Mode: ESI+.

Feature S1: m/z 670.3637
**STRONG [> 25 %]** 155.0726, 173.0835, 217.1108 [C13H15NO2+•]
**WEAK [≤ 25 %]** 83.0507, 89.0613, 103.0770, 111.0458, 133.0879, 137.0617, 156.0761, 174.0870, 199.0997, 261.1379 [C15H19NO3+•], 345.1611, 389.1803 [C18H29O9+], 433.2068 [C20H33O10+], 477.2323 [C22H37O11+], 521.2579 [C24H41O12+], 653.3370 [C30H53O15+], 654.3397, 670.3616 [C30H56NO15+ (precursor)]
Annotation: Composition C30H56NO15+; not identified further. Class: Carboxylic acids and derivatives. (p = 0.98). Observed at 4.4 min.

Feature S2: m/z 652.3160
**STRONG [> 25 %]** 111.0443 [C6H7O2+], 129.0546 [C6H9O3+], 155.0701, 173.0807, 185.0807 [C9H13O4+], 217.1068 [C10H17O5+], 401.1801 [C19H29O9+], 617.2797 [C29H45O14+]
**WEAK [≤ 25 %]** 83.0497 [C5H7O+], 89.0602 [C4H9O2+], 101.0600 [C5H9O2+], 103.0756 [C5H11O2+], 156.0734, 174.0840, 218.1102, 229.1067 [C11H17O5+], 389.1797 [C18H29O9+], 402.1835, 433.2061 [C20H33O10+], 618.2828, 635.2897 [C29H47O15+], 636.2933
Annotation: C29H50NO15+; most likely C29H46O15 as [M+NH4]+. No structure assigned. (p = 0.94). Observed at 4.4 min.

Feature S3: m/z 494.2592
**STRONG [> 25 %]** 155.0702, 173.0808, 217.1068 [C10H17O5+], 433.2065 [C20H33O10+]
**WEAK [≤ 25 %]** 83.0497 [C5H7O+], 111.0443 [C6H7O2+], 129.0546 [C6H9O3+], 156.0735, 199.0963 [C10H15O4+], 261.1329 [C12H21O6+], 389.1802 [C18H29O9+], 434.2098, 477.2324 [C22H37O11+]
Annotation: C22H40NO11+; most likely C22H36O11 as [M+NH4]+. No structure assigned. Class: Carboxylic acids and derivatives. (p = 0.97). Observed at 4.5 min.

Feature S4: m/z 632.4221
**STRONG [> 25 %]** 89.0602 [C4H9O2+], 103.0757 [C5H11O2+], 133.0859, 147.1015 [C7H15O3+]
**WEAK [≤ 25 %]** 87.0445 [C4H7O2+], 104.0790, 177.1120 [C8H17O4+]
Annotation: Composition C29H62NO13+; not identified further. (p = 0.94). Observed at 4.5 min.

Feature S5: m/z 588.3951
**STRONG [> 25 %]** 89.0601 [C4H9O2+], 103.0757 [C5H11O2+], 133.0859, 147.1014 [C7H15O3+]
**WEAK [≤ 25 %]** 87.0445 [C4H7O2+], 104.0789, 107.0705 [C4H11O3+], 149.0708, 177.1120 [C8H17O4+], 219.0761, 233.0917, 237.0867, 339.1545
Annotation: C27H58NO12+; most likely C27H54O12 as [M+NH4]+. No structure assigned. (p = 0.90). Observed at 4.5 min.

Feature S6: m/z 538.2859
**STRONG [> 25 %]** 155.0701, 173.0807, 217.1068 [C10H17O5+], 477.2325 [C22H37O11+]
**WEAK [≤ 25 %]** 83.0496 [C5H7O+], 111.0442 [C6H7O2+], 129.0546 [C6H9O3+], 156.0734, 261.1328 [C12H21O6+], 389.1801 [C18H29O9+], 433.2062 [C20H33O10+], 434.2095, 478.2358
Annotation: C24H44NO12+; most likely C24H40O12 as [M+NH4]+. No structure assigned. Class: Carboxylic acids and derivatives. (p = 0.90). Observed at 4.5 min.

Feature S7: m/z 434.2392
**STRONG [> 25 %]** 111.0443 [C6H7O2+], 155.0701, 173.0808, 217.1068 [C10H17O5+], 417.2115 [C20H33O9+]
**WEAK [≤ 25 %]** 83.0497 [C5H7O+], 101.0601 [C5H9O2+], 129.0547 [C6H9O3+], 156.0735, 174.0841, 183.1015 [C10H15O3+], 199.0963 [C10H15O4+], 218.1103, 227.1275 [C12H19O4+], 228.0827 [C17H10N+], 345.1539 [C16H25O8+], 346.1577, 418.2148
Annotation: C20H36NO9+; most likely C20H32O9 as [M+NH4]+. No structure assigned. (p = 0.98). Observed at 4.6 min.
Candidates for C20H32O9 [M+NH4]+, with the chance of each: O=C1CCCCC(=O)OCCOCCOC(=O)CCCCC(=O)OCCCCO1 (in silico), p=0.15 | something else, p=0.85

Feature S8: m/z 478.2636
**STRONG [> 25 %]** 111.0443 [C6H7O2+], 155.0701, 173.0807, 461.2375 [C22H37O10+]
**WEAK [≤ 25 %]** 83.0497 [C5H7O+], 89.0602 [C4H9O2+], 101.0601 [C5H9O2+], 103.0757 [C5H11O2+], 129.0547 [C6H9O3+], 133.0859, 156.0736, 174.0842, 217.1067 [C10H17O5+], 227.1273 [C12H19O4+], 261.1329 [C12H21O6+], 345.1537 [C16H25O8+], 373.1855 [C18H29O8+], 389.1803 [C18H29O9+], 390.1836, 417.2111 [C20H33O9+], 433.2066 [C20H33O10+], 462.2408
Annotation: C22H40NO10+; most likely C22H36O10 as [M+NH4]+. No structure assigned. (p = 0.90). Observed at 4.7 min.

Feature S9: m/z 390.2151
**STRONG [> 25 %]** 155.0701, 173.0807, 373.1853 [C18H29O8+]
**WEAK [≤ 25 %]** 83.0496 [C5H7O+], 101.0600 [C5H9O2+], 111.0443 [C6H7O2+], 129.0547 [C6H9O3+], 149.0232 [C8H5O3+], 156.0735, 174.0841, 227.1275 [C12H19O4+], 245.1380 [C12H21O5+], 374.1887
Annotation: C18H32NO8+; most likely C18H28O8 as [M+NH4]+. No structure assigned. Class: Carboxylic acids and derivatives. (p = 0.98). Observed at 4.7 min.
Candidates for C18H28O8 [M+NH4]+, with the chance of each: O=C1CCCCC(=O)OCCOC(=O)CCCCC(=O)OCCCCO1 (in silico), p=0.11 | something else, p=0.89

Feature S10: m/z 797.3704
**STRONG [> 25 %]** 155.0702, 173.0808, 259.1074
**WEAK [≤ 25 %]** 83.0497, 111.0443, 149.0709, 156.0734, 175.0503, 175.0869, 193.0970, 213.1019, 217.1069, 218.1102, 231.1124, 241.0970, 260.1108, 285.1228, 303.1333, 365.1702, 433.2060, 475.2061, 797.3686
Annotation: Unassigned. Observed at 4.7 min.

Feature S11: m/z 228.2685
**STRONG [> 25 %]** 228.2684 [C15H34N+ (precursor)]
**WEAK [≤ 25 %]** 116.1436 [C7H18N+], 117.1470
Annotation: Composition C15H34N+; not identified further. Class: Organonitrogen compounds. (p = 1.00). Observed at 4.7 min.

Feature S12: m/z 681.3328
**STRONG [> 25 %]** 111.0443 [C6H7O2+], 155.0701, 187.0963 [C9H15O4+], 217.1068 [C10H17O5+]
**WEAK [≤ 25 %]** 83.0496 [C5H7O+], 115.0755 [C6H11O2+], 129.0546 [C6H9O3+], 143.0701 [C7H11O3+], 156.0734, 161.0807 [C7H13O4+], 173.0807, 188.0997, 218.1102, 249.1327 [C11H21O6+], 261.1328 [C12H21O6+], 389.1802 [C18H29O9+], 403.1957 [C19H31O9+], 433.2063 [C20H33O10+], 434.2096
Annotation: C31H53O16+; most likely C31H52O16 as [M+H]+. No structure assigned. Class: Carboxylic acids and derivatives. (p = 0.92). Observed at 4.7 min.

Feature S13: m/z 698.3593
**STRONG [> 25 %]** 111.0442 [C6H7O2+], 155.0700, 173.0806, 187.0962 [C9H15O4+], 217.1067 [C10H17O5+], 433.2061 [C20H33O10+]
**WEAK [≤ 25 %]** 83.0496 [C5H7O+], 89.0601 [C4H9O2+], 115.0755 [C6H11O2+], 129.0546 [C6H9O3+], 143.0701 [C7H11O3+], 156.0733, 161.0806 [C7H13O4+], 188.0995, 218.1100, 249.1327 [C11H21O6+], 261.1328 [C12H21O6+], 389.1798 [C18H29O9+], 403.1955 [C19H31O9+], 434.2094
Annotation: C31H56NO16+; most likely C31H52O16 as [M+NH4]+. No structure assigned. Class: Carboxylic acids and derivatives. (p = 0.92). Observed at 4.7 min.

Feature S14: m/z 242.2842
**STRONG [> 25 %]** 242.2838 [C16H36N+ (precursor)]
**WEAK [≤ 25 %]** 102.1280 [C6H16N+], 158.1902 [C10H24N+], 186.2215 [C12H28N+], 187.2248, 198.2212 [C13H28N+]
Annotation: Composition C16H36N+; not identified further. Class: Organonitrogen compounds. (p = 1.00). Observed at 4.8 min.

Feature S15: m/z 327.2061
**STRONG [> 25 %]** 123.0806 [C8H11O+], 149.0709 [C8H9N2O+], 271.1437 [C16H19N2O2+]
**WEAK [≤ 25 %]** 124.0838, 150.0744, 272.1469
Annotation: C20H27N2O2+; most likely C20H26N2O2 as [M+H]+. No structure assigned. (p = 0.97). Observed at 4.9 min.

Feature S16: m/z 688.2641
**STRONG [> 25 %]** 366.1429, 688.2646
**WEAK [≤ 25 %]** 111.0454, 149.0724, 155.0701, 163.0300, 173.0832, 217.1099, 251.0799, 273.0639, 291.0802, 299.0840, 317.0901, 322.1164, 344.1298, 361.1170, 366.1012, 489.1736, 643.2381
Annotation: No confident match or formula. Observed at 4.9 min.

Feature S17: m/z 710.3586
**STRONG [> 25 %]** 155.0701, 173.0807, 217.1067 [C10H17O5+]
**WEAK [≤ 25 %]** 83.0496 [C5H7O+], 111.0442 [C6H7O2+], 127.0754 [C7H11O2+], 129.0546 [C6H9O3+], 156.0734, 218.1101, 261.1327 [C12H21O6+], 649.3054 [C30H49O15+], 650.3092, 693.3316 [C32H53O16+], 694.3348
Annotation: C32H56NO16+; most likely C32H52O16 as [M+NH4]+. No structure assigned. Class: Carboxylic acids and derivatives. (p = 0.96). Observed at 4.9 min.

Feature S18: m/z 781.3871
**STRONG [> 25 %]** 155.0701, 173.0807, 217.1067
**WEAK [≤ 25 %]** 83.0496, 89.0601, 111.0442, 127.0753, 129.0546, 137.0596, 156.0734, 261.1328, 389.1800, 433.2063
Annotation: Unassigned. Observed at 5.0 min.

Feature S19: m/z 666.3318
**STRONG [> 25 %]** 155.0701, 217.1068 [C10H17O5+], 649.3057 [C30H49O15+]
**WEAK [≤ 25 %]** 83.0497 [C5H7O+], 111.0443 [C6H7O2+], 156.0734, 173.0807, 344.1299 [C22H18NO3+], 389.1799 [C18H29O9+], 605.2802 [C28H45O14+], 650.3091
Annotation: C30H52NO15+; most likely C30H48O15 as [M+NH4]+. No structure assigned. Class: Carboxylic acids and derivatives. (p = 0.96). Observed at 5.0 min.
Candidates for C30H48O15 [M+NH4]+, with the chance of each: O=C1CCCCC(=O)OCCOCCOC(=O)CCCCC(=O)OCCOCCOC(=O)CCCCC(=O)OCCOCCO1 (in silico), p=0.21 | something else, p=0.79

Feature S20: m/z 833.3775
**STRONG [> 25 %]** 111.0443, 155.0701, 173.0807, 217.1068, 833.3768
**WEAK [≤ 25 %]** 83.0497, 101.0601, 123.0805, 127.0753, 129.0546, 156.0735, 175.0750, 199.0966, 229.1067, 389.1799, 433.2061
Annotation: Unknown. Observed at 5.1 min.

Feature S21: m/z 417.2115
**STRONG [> 25 %]** 111.0443 [C6H7O2+], 155.0701, 173.0807, 217.1068 [C10H17O5+], 417.2105 [C20H33O9+ (precursor)]
**WEAK [≤ 25 %]** 83.0497 [C5H7O+], 101.0600 [C5H9O2+], 127.0754 [C7H11O2+], 129.0546 [C6H9O3+], 147.0651 [C6H11O4+], 156.0735, 174.0841, 183.1013 [C10H15O3+], 218.1102, 227.1272 [C12H19O4+], 345.1542 [C16H25O8+]
Annotation: Composition C20H33O9+; not identified further. Possibly formed in the source. (p = 0.90). Observed at 5.1 min.

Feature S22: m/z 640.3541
**STRONG [> 25 %]** 129.0910 [C7H13O2+], 155.0701, 173.0807, 217.1068 [C10H17O5+], 433.2063 [C20H33O10+]
**WEAK [≤ 25 %]** 83.0496 [C5H7O+], 85.0653 [C5H9O+], 111.0443 [C6H7O2+], 129.0546 [C6H9O3+], 130.0943, 156.0734, 191.1275 [C9H19O4+], 218.1103, 261.1330 [C12H21O6+], 345.1902 [C17H29O7+], 389.1799 [C18H29O9+], 434.2095
Annotation: C29H54NO14+; most likely C29H50O14 as [M+NH4]+. No structure assigned. (p = 0.90). Observed at 5.1 min.

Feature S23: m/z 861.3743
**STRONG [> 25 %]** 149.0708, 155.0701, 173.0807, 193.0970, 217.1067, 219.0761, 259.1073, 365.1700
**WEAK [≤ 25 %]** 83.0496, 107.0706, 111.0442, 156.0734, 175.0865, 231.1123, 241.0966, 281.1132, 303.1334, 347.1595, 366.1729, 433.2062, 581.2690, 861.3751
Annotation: Unassigned. Observed at 5.1 min.

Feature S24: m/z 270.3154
**STRONG [> 25 %]** 270.3152 [C18H40N+ (precursor)]
**WEAK [≤ 25 %]** 85.1017 [C6H13+], 102.1280 [C6H16N+], 123.0806, 158.1924, 184.2058 [C12H26N+], 186.2215 [C12H28N+], 187.2251, 228.1382
Annotation: Composition C18H40N+; not identified further. (p = 1.00). Observed at 5.2 min.

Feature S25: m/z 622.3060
**STRONG [> 25 %]** 155.0701, 173.0807, 217.1068 [C10H17O5+], 605.2800 [C28H45O14+]
**WEAK [≤ 25 %]** 83.0496 [C5H7O+], 111.0443 [C6H7O2+], 129.0548 [C6H9O3+], 156.0735, 174.0840, 199.0966 [C10H15O4+], 218.1102, 389.1800 [C18H29O9+], 606.2832
Annotation: C28H48NO14+; most likely C28H44O14 as [M+NH4]+. No structure assigned. Class: Carboxylic acids and derivatives. (p = 0.98). Observed at 5.2 min.

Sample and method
Organism: Homo sapiens
Instrument: Q Exactive
Preparation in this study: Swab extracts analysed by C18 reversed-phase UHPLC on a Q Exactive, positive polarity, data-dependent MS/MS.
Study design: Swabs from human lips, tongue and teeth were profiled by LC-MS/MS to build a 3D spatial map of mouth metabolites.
Material: mouth swab
Method: C18 RP-UHPLC, Q Exactive, positive mode
Project: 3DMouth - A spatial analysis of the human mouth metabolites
Keywords: Human, Swab, Mouth, Teeth
Repository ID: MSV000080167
